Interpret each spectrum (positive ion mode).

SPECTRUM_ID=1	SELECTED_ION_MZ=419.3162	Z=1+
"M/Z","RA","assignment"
"57.0704","427","C4H9+"
"59.0497","33",""
"66.9617","32",""
"71.0859","963","C5H11+"
"72.0892","42",""
"73.0310","34",""
"85.1014","563","C6H13+"
"86.1048","42",""
"95.0857","45","C7H11+"
"97.0649","92",""
"99.0440","38",""
"149.0236","1000","C8H5O3+"
"149.0606","42","C9H9O2+"
"150.0269","106",""
"194.9365","35",""
"202.8810","35",""
Interpretation: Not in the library, but it fragments like Diisooctyl phthalate (CC(C)CCCCCOC(=O)c1ccccc1C(=O)OCCCCCC(C)C) offset by +28.0313 = +C2H4. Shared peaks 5, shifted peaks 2. Likely C26H42O4, observed as [M+H]+. The formula is firmer than the structure. tR 7.6 min.

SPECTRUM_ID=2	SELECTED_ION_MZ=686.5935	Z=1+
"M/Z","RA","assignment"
"55.0547","32",""
"57.0340","41","C3H5O+"
"57.0704","203","C4H9+"
"67.0546","95","C5H7+"
"69.0703","88","C5H9+"
"71.0859","163","C5H11+"
"81.0701","173","C6H9+"
"83.0858","130","C6H11+"
"85.1014","118","C6H13+"
"95.0856","265","C7H11+"
"97.1013","97","C7H13+"
"109.1013","141","C8H13+"
"111.1170","33",""
"121.1014","39",""
"123.1169","61","C9H15+"
"135.1170","57","C10H15+"
"137.1326","31",""
"239.2372","120","C16H31O+"
"247.2422","54","C18H31+"
"257.2477","43","C16H33O2+"
"264.2690","45","C18H34N+"
"313.2740","1000","C19H37O3+"
"314.2775","206",""
"339.2896","46","C21H39O3+"
Interpretation: Best ion formula, uncertain: C40H80NO7+. Estimated probability 0.85. tR 7.7 min.

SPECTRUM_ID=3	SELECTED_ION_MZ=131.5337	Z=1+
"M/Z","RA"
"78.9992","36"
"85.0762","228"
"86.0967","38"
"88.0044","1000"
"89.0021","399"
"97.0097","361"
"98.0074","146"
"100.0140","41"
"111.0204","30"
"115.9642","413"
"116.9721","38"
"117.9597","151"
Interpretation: No confident match or formula. tR 7.9 min.

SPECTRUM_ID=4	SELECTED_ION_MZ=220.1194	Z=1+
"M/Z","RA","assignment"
"59.0609","105","C2H7N2+ (C8H7N3O lost)"
"83.0606","82","C4H7N2+ (C6H7N3O lost)"
"85.0761","94","C4H9N2+ (C6H5N3O lost)"
"95.0605","179","C5H7N2+ (C5H7N3O lost)"
"97.0761","151","C5H9N2+ (C5H5N3O lost)"
"98.0714","149","C4H8N3+ (C6H6N2O lost)"
"109.0762","97","C6H9N2+ (C4H5N3O lost)"
"110.0714","323","C5H8N3+ (C5H6N2O lost)"
"111.0918","114","C6H11N2+ (C4H3N3O lost)"
"112.0872","327","C5H10N3+ (C5H4N2O lost)"
"124.0873","185","C6H10N3+ (C4H4N2O lost)"
"125.0824","81","C5H9N4+ (C5H5NO lost)"
"136.0872","228","C7H10N3+ (C3H4N2O lost)"
"137.0824","677","C6H9N4+ (C4H5NO lost)"
"137.0947","164","C7H11N3+•"
"138.1028","161","C7H12N3+ (C3H2N2O lost)"
"150.1027","82","C8H12N3+ (C2H2N2O lost)"
"151.0980","155","C7H11N4+ (C3H3NO lost)"
"161.0824","426","C8H9N4+ (C2H5NO lost)"
"162.1029","102","C9H12N3+ (CH2N2O lost)"
"177.1137","138",""
"178.1089","1000","C8H12N5+ (C2H2O lost)"
"179.0929","510","C8H11N4O+ (C2H3N lost)"
"179.1123","128",""
"179.1291","81",""
"202.1088","127","C10H12N5+ (H2O lost)"
"203.1290","88",""
"220.1196","205","precursor"
Interpretation: Best ion formula, uncertain: C10H14N5O+. Estimated probability 0.69. tR 7.9 min.

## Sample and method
Sample origin: Mus musculus
Acquired on: Q Exactive
Study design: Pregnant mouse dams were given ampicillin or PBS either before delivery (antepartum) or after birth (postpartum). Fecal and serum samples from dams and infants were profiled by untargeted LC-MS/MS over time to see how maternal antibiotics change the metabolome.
Material: feces
Method: C18 positive mode DDA Q Exactive
Data set: Maternal Infant Mouse Antibiotics
Accession: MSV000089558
